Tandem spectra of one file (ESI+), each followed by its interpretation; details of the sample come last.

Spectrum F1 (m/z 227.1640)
large | 57.070 [C4H9+]	67.054 [C5H7+]	69.070 [C5H9+]	81.070 [C6H9+]	83.085 [C6H11+]	93.070 [C7H9+]	95.085 [C7H11+]	107.085 [C8H11+]	109.101 [C8H13+]	127.112 [C8H15O+]	133.101 [C10H13+ loss of C3H10O3]	173.132 [C13H17+ loss of 3 H2O]	209.153 [C13H21O2+ loss of H2O]	227.164 [C13H23O3+ precursor]
medium | 55.055 [C4H7+]	71.049 [C4H7O+]	79.054 [C6H7+]	85.065 [C5H9O+]	91.054 [C7H7+]	97.065 [C6H9O+]	97.101 [C7H13+]	111.080 [C7H11O+]	121.101 [C9H13+]	125.096 [C8H13O+]	131.085 [C10H11+ loss of C3H12O3]	149.131	163.148 [C12H19+ loss of CH2O2 + H2O]	167.143 [C11H19O+ loss of C2H4O2]	191.143 [C13H19O+ loss of 2 H2O]	195.138 [C12H19O2+ loss of CH4O]	195.174
small | 71.086 [C5H11+]	99.080 [C6H11O+]	105.070 [C8H9+]	145.101 [C11H13+ loss of C2H10O3]	199.086
-> The ion is C13H23O3+. Estimated probability 1.00.

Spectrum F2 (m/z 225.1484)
large | 67.054 [C5H7+]	69.070 [C5H9+]	71.049 [C4H7O+]	81.070 [C6H9+]	95.086 [C7H11+]	97.065 [C6H9O+]	99.044 [C5H7O2+]	109.101 [C8H13+]	154.063 [C8H10O3+•]	197.154 [C12H21O2+ loss of CO]	225.148 [C13H21O3+ precursor]
medium | 55.055 [C4H7+]	57.034 [C3H5O+]	57.070 [C4H9+]	79.054 [C6H7+]	83.049 [C5H7O+]	83.086 [C6H11+]	85.065 [C5H9O+]	85.101 [C6H13+]	91.054 [C7H7+]	93.070 [C7H9+]	95.049 [C6H7O+]	105.070 [C8H9+]	107.086 [C8H11+]	109.065 [C7H9O+]	113.096 [C7H13O+]	119.086 [C9H11+]	121.101 [C9H13+]	123.116 [C9H15+]	133.103	147.117 [C11H15+ loss of C2H6O3]	180.174	189.164	194.118	195.139 [C12H19O2+ loss of CH2O]	207.137 [C13H19O2+ loss of H2O]
-> The ion is C13H21O3+. Estimated probability 0.99.

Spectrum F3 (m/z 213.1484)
large | 85.101 [C6H13+]	93.070 [C7H9+]	97.065 [C6H9O+]	113.096 [C7H13O+]	119.085 [C9H11+ loss of C3H10O3]	135.117 [C10H15+ loss of C2H6O3]	149.132 [C11H17+ loss of CH2O2 + H2O]	153.127 [C10H17O+ loss of C2H4O2]	177.127 [C12H17O+ loss of 2 H2O]	213.148 [C12H21O3+ precursor]
medium | 57.070 [C4H9+]	67.054 [C5H7+]	79.054 [C6H7+]	81.070 [C6H9+]	85.064 [C5H9O+]	91.054 [C7H7+]	95.086 [C7H11+]	107.086 [C8H11+]	111.080 [C7H11O+]	133.101 [C10H13+ loss of C2H8O3]	137.096 [C9H13O+ loss of C3H8O2]	159.116 [C12H15+ loss of 3 H2O]
small | 69.070 [C5H9+]	69.992	71.049 [C4H7O+]	83.049 [C5H7O+]	83.085 [C6H11+]	88.076	95.049 [C6H7O+]	109.101	111.044	117.070 [C9H9+ loss of C3H12O3]	121.064	149.097	194.118	196.141
-> The ion is C12H21O3+. Estimated probability 0.99.

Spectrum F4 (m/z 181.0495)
large | 93.034 [C6H5O+ loss of C3H4O3]	125.060 [C7H9O2+ loss of C2O2]	149.023 [C8H5O3+ loss of CH4O]	153.055 [C8H9O3+ loss of CO]	181.050 [C9H9O4+ precursor]
medium | 65.039 [C5H5+]	111.044 [C6H7O2+ loss of C3H2O2]
small | 71.049	81.070	93.070 [C7H9+ loss of C2O4]	97.065 [C6H9O+ loss of C3O3]	105.034 [C7H5O+ loss of C2H4O3]	121.029	121.101	121.967	123.080	163.112
-> The ion is C9H9O4+. Likely class: Phenols. Estimated probability 0.99.
Chance of each structure: Vanillylmandelic acid, COc1cc(C(O)C(=O)O)ccc1O as [M+H-H2O]+: 30%; 4-hydroxy-5-methoxyphthalaldehyde, COc1cc(C=O)c(C=O)cc1O as [M+H]+: 5%; 4-Hydroxy-5-methoxyisophthalaldehyde, COc1cc(C=O)cc(C=O)c1O as [M+H]+: 5%; none of these: 60%

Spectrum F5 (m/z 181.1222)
large | 121.101 [C9H13+ loss of C2H4O2]	123.081 [C8H11O+ loss of C3H6O]	163.112 [C11H15O+ loss of H2O]	181.122 [C11H17O2+ precursor]
medium | 57.034 [C3H5O+]	67.055 [C5H7+]	69.070 [C5H9+]	71.049 [C4H7O+]	79.054 [C6H7+]	81.070 [C6H9+]	93.070 [C7H9+ loss of C4H8O2]	95.049 [C6H7O+ loss of C5H10O]	95.086 [C7H11+ loss of C4H6O2]	97.065 [C6H9O+ loss of C5H8O]	99.044 [C5H7O2+ loss of C6H10]	107.086 [C8H11+ loss of C3H6O2]	109.065 [C7H9O+ loss of C4H8O]	135.117 [C10H15+ loss of CH2O2]	145.101 [C11H13+ loss of 2 H2O]
small | 55.018 [C3H3O+]	81.033 [C5H5O+]	83.049 [C5H7O+ loss of C6H10O]	85.065 [C5H9O+ loss of C6H8O]	91.054 [C7H7+ loss of C4H10O2]	105.070 [C8H9+ loss of C3H8O2]	111.044 [C6H7O2+ loss of C5H10]	111.080 [C7H11O+ loss of C4H6O]	116.966	119.086 [C9H11+ loss of C2H6O2]	121.065 [C8H9O+ loss of C3H8O]	125.060	135.080 [C9H11O+ loss of C2H6O]	139.075	139.112 [C9H15O+ loss of C2H2O]	139.982	163.075
-> The ion is C11H17O2+. Estimated probability 1.00.

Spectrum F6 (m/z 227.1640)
large | 85.101 [C6H13+]	95.086 [C7H11+]	113.096 [C7H13O+]	181.159 [C12H21O+ loss of CH2O2]	209.154 [C13H21O2+ loss of H2O]	227.163 [C13H23O3+ precursor]
medium | 57.070 [C4H9+]	67.054 [C5H7+]	69.070 [C5H9+]	79.054 [C6H7+]	81.070 [C6H9+]	93.070 [C7H9+]	97.065 [C6H9O+]	107.086 [C8H11+]	121.101 [C9H13+]	163.149 [C12H19+ loss of CH2O2 + H2O]
small | 55.055	57.034	71.049 [C4H7O+]	75.026	81.033	83.049	83.086 [C6H11+]	85.065 [C5H9O+]	99.081 [C6H11O+]	109.065	109.101 [C8H13+]	123.117 [C9H15+]	135.117 [C10H15+ loss of C3H8O3]	138.928	149.133 [C11H17+ loss of C2H6O3]	185.154	191.143	194.118	196.089	209.188
-> Likely formula C13H22O3 ([M+H]+, ion C13H23O3+). Estimated probability 0.81.

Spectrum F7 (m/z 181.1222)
large | 97.065 [C6H9O+ loss of C5H8O]	105.070 [C8H9+ loss of C3H8O2]	119.086 [C9H11+ loss of C2H6O2]	121.101 [C9H13+ loss of C2H4O2]	123.080 [C8H11O+ loss of C3H6O]	163.111 [C11H15O+ loss of H2O]
medium | 79.054 [C6H7+]	81.070 [C6H9+]	93.070 [C7H9+ loss of C4H8O2]	135.117 [C10H15+ loss of CH2O2]	139.112 [C9H15O+ loss of C2H2O]	145.101 [C11H13+ loss of 2 H2O]	181.122 [C11H17O2+ precursor]
small | 61.029 [C2H5O2+]	67.054 [C5H7+]	71.049	83.049	85.065	91.054 [C7H7+ loss of C4H10O2]	95.086	107.086	117.071	121.066	161.174
-> The ion is C11H17O2+. Estimated probability 1.00.

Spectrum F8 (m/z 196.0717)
large | 121.040 [C6H5N2O+ loss of C2H5NO2]
medium | 194.117	196.072 [C8H10N3O3+ precursor]
small | 55.935	70.034	169.933	190.925
-> Likely formula C8H9N3O3 ([M+H]+, ion C8H10N3O3+). Likely class: Carboxylic acids and derivatives. Estimated probability 0.98.
Chance of each structure for C8H9N3O3 [M+H]+: O=C(O)CNC(=O)C=Cc1cnc[nH]1 (in silico): 15%; none of these: 85%

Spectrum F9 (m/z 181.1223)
large | 71.049 [C4H7O+]	79.054 [C6H7+]	93.070 [C7H9+ loss of C4H8O2]	95.049 [C6H7O+ loss of C5H10O]	119.086 [C9H11+ loss of C2H6O2]	121.101 [C9H13+ loss of C2H4O2]	135.117 [C10H15+ loss of CH2O2]	163.112 [C11H15O+ loss of H2O]	181.122 [C11H17O2+ precursor]
medium | 67.054 [C5H7+]	81.033 [C5H5O+]	81.070 [C6H9+]	99.080 [C6H11O+ loss of C5H6O]	107.086 [C8H11+ loss of C3H6O2]	109.064 [C7H9O+ loss of C4H8O]	111.080 [C7H11O+ loss of C4H6O]	121.065 [C8H9O+ loss of C3H8O]	123.080 [C8H11O+ loss of C3H6O]	139.982	145.101 [C11H13+ loss of 2 H2O]
small | 55.055 [C4H7+]	69.070	83.049 [C5H7O+ loss of C6H10O]	91.054 [C7H7+ loss of C4H10O2]	95.086 [C7H11+ loss of C4H6O2]	97.065 [C6H9O+ loss of C5H8O]	107.049	116.966	117.069	135.080 [C9H11O+ loss of C2H6O]	138.986	139.075 [C8H11O2+ loss of C3H6]	139.112	156.997	158.976	163.148
-> The ion is C11H17O2+. Estimated probability 1.00.

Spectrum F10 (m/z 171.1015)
large | 55.055 [C4H7+]	72.045	83.086 [C6H11+ loss of C3H4O3]	89.071	97.101 [C7H13+ loss of C2H2O3]
medium | 67.054 [C5H7+]	69.070 [C5H9+]	79.054 [C6H7+ loss of C3H8O3]	81.070 [C6H9+ loss of C3H6O3]	107.085 [C8H11+ loss of CH2O2 + H2O]	113.964	125.112	130.967	148.978	171.100 [C9H15O3+ precursor]
small | 55.018 [C3H3O+]	68.945	69.034	70.019	70.038	70.051	72.937	83.049	89.940	93.070 [C7H9+ loss of C2H6O3]	100.112	105.070	107.951	111.081	125.096 [C8H13O+ loss of CH2O2]	131.975	143.086
-> The ion is C9H15O3+. Likely class: Lactones. Estimated probability 1.00.

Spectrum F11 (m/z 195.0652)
large | 125.060 [C7H9O2+ loss of C3H2O2]	153.055 [C8H9O3+ loss of C2H2O]
medium | 93.034 [C6H5O+]	111.044	138.066	195.065 [C10H11O4+ precursor]
small | 65.039 [C5H5+]	91.054	110.071	119.049
-> Level 3: C10H10O4 | [M+H]+ | Vanillin acetate or isomer | COc1cc(C=O)ccc1OC(C)=O. Compound class: Benzenoids > Phenol esters. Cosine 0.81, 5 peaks.

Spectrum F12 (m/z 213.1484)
large | 71.086 [C5H11+]	79.054 [C6H7+]	99.080 [C6H11O+]	149.133 [C11H17+ loss of CH2O2 + H2O]
medium | 69.990	81.070 [C6H9+]	93.070 [C7H9+]	95.086 [C7H11+]	97.065 [C6H9O+]	107.086 [C8H11+]	125.059 [C7H9O2+ loss of C5H12O]	167.143 [C11H19O+ loss of CH2O2]	177.128 [C12H17O+ loss of 2 H2O]
small | 67.054 [C5H7+]	69.070 [C5H9+]	71.049	83.086	99.045	108.029	117.069	121.102 [C9H13+ loss of C3H8O3]	135.117 [C10H15+ loss of C2H6O3]	178.939	195.122	213.147 [C12H21O3+ precursor]
-> The ion is C12H21O3+. Estimated probability 1.00.

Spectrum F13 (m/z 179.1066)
large | 81.034 [C5H5O+ loss of C6H10O]	81.070 [C6H9+ loss of C5H6O2]	93.070 [C7H9+ loss of C4H6O2]	109.065 [C7H9O+ loss of C4H6O]	133.101 [C10H13+ loss of CH2O2]	151.112 [C10H15O+ loss of CO]	179.107 [C11H15O2+ precursor]
medium | 67.054 [C5H7+]	91.054 [C7H7+ loss of C4H8O2]	95.049 [C6H7O+ loss of C5H8O]	95.086 [C7H11+ loss of C4H4O2]	105.070 [C8H9+ loss of C3H6O2]	107.086 [C8H11+ loss of C3H4O2]	119.086 [C9H11+ loss of C2H4O2]	123.117 [C9H15+ loss of C2O2]	137.096 [C9H13O+ loss of C2H2O]	161.097 [C11H13O+ loss of H2O]	161.133
small | 55.018 [C3H3O+]	57.034	71.049 [C4H7O+]	79.054 [C6H7+]	87.063	105.034	109.101 [C8H13+ loss of C3H2O2]	119.050	121.045	121.065 [C8H9O+ loss of C3H6O]	121.102 [C9H13+ loss of C2H2O2]	123.081 [C8H11O+ loss of C3H4O]	135.117 [C10H15+ loss of CO2]	137.060 [C8H9O2+ loss of C3H6]	144.946	155.975
-> The ion is C11H15O2+. Estimated probability 1.00.

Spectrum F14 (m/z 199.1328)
large | 55.055 [C4H7+]	69.070 [C5H9+]	81.070 [C6H9+]	93.070 [C7H9+]	95.086 [C7H11+]	97.101 [C7H13+]	121.101 [C9H13+ loss of C2H6O3]
medium | 67.054 [C5H7+]	74.096	79.054 [C6H7+]	83.086 [C6H11+]	97.065 [C6H9O+]	107.085 [C8H11+ loss of C3H8O3]	114.972	139.112 [C9H15O+ loss of C2H4O2]	195.138
small | 57.070 [C4H9+]	71.049 [C4H7O+]	73.065 [C4H9O+]	83.049 [C5H7O+]	85.065 [C5H9O+]	91.054 [C7H7+]	99.080 [C6H11O+]	104.970	111.044 [C6H7O2+ loss of C5H12O]	111.117 [C8H15+ loss of C3H4O3]	121.028	125.096 [C8H13O+ loss of C3H6O2]	128.951	131.086 [C10H11+ loss of CH8O3]	135.945	157.102	158.154	163.148	181.159	196.091
-> The ion is C11H19O3+. Estimated probability 1.00.

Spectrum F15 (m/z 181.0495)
large | 93.033 [C6H5O+ loss of C3H4O3]	125.059 [C7H9O2+ loss of C2O2]	149.023 [C8H5O3+ loss of CH4O]	153.054 [C8H9O3+ loss of CO]	181.049 [C9H9O4+ precursor]
medium | 65.039 [C5H5+]	111.044 [C6H7O2+ loss of C3H2O2]
small | 97.064	105.033 [C7H5O+ loss of C2H4O3]	110.036	121.028 [C7H5O2+ loss of C2H4O2]	150.026
-> The ion is C9H9O4+. Likely class: Phenols. Estimated probability 0.99.
Chance of each structure: Vanillylmandelic acid, COc1cc(C(O)C(=O)O)ccc1O as [M+H-H2O]+: 30%; 4-hydroxy-5-methoxyphthalaldehyde, COc1cc(C=O)c(C=O)cc1O as [M+H]+: 5%; 4-Hydroxy-5-methoxyisophthalaldehyde, COc1cc(C=O)cc(C=O)c1O as [M+H]+: 5%; none of these: 60%

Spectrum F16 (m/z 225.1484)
large | 71.086 [C5H11+]	81.070 [C6H9+]	95.085 [C7H11+]	183.137 [C11H19O2+ loss of C2H2O]	225.149 [C13H21O3+ precursor]
medium | 67.054 [C5H7+]	71.049 [C4H7O+]	85.065 [C5H9O+]	93.070 [C7H9+]	99.081 [C6H11O+]	109.102 [C8H13+]	111.080 [C7H11O+]	154.064	194.117	195.137 [C12H19O2+ loss of CH2O]	207.138 [C13H19O2+ loss of H2O]
small | 57.070 [C4H9+]	69.070 [C5H9+]	70.018	79.054 [C6H7+]	83.049 [C5H7O+]	83.085 [C6H11+]	95.049 [C6H7O+]	97.065 [C6H9O+]	99.044 [C5H7O2+]	105.070 [C8H9+]	107.085 [C8H11+]	109.065 [C7H9O+]	119.085 [C9H11+]	121.101 [C9H13+]	123.080 [C8H11O+]	147.117 [C11H15+ loss of C2H6O3]	165.128 [C11H17O+ loss of C2H4O2]	167.144 [C11H19O+ loss of C2H2O2]	179.142 [C12H19O+ loss of CH2O2]	197.153 [C12H21O2+ loss of CO]
-> The ion is C13H21O3+. Estimated probability 0.99.

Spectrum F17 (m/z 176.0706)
large | 130.065 [C9H8N+ loss of CH2O2]
small | 69.072	149.024	176.071 [C10H10NO2+ precursor]
-> Likely formula C10H9NO2 ([M+H]+, ion C10H10NO2+). Estimated probability 0.99.
Chance of each structure for C10H9NO2 [M+H]+: Indole-3-acetic acid, O=C(O)Cc1c[nH]c2ccccc12: 26%; none of these: 74%

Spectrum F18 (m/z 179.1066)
large | 95.049 [C6H7O+ loss of C5H8O]	105.070 [C8H9+ loss of C3H6O2]	119.086 [C9H11+ loss of C2H4O2]	133.102 [C10H13+ loss of CH2O2]	135.081 [C9H11O+ loss of C2H4O]	137.096 [C9H13O+ loss of C2H2O]	179.107 [C11H15O2+ precursor]
medium | 67.054 [C5H7+]	79.054 [C6H7+]	81.034 [C5H5O+ loss of C6H10O]	81.070 [C6H9+ loss of C5H6O2]	83.049 [C5H7O+ loss of C6H8O]	91.054 [C7H7+ loss of C4H8O2]	93.070 [C7H9+ loss of C4H6O2]	95.086 [C7H11+ loss of C4H4O2]	107.086 [C8H11+ loss of C3H4O2]	109.065 [C7H9O+ loss of C4H6O]	117.070 [C9H9+ loss of C2H6O2]	121.065 [C8H9O+ loss of C3H6O]	123.080 [C8H11O+ loss of C3H4O]	133.065 [C9H9O+ loss of C2H6O]	151.112 [C10H15O+ loss of CO]	155.975	161.060	161.096 [C11H13O+ loss of H2O]	161.133
small | 56.965	57.034 [C3H5O+]	59.049 [C3H7O+]	69.070 [C5H9+]	87.064	97.064 [C6H9O+ loss of C5H6O]	107.049 [C7H7O+ loss of C4H8O]	111.044 [C6H7O2+ loss of C5H8]	135.116 [C10H15+ loss of CO2]	175.028
-> The ion is C11H15O2+. Estimated probability 1.00.
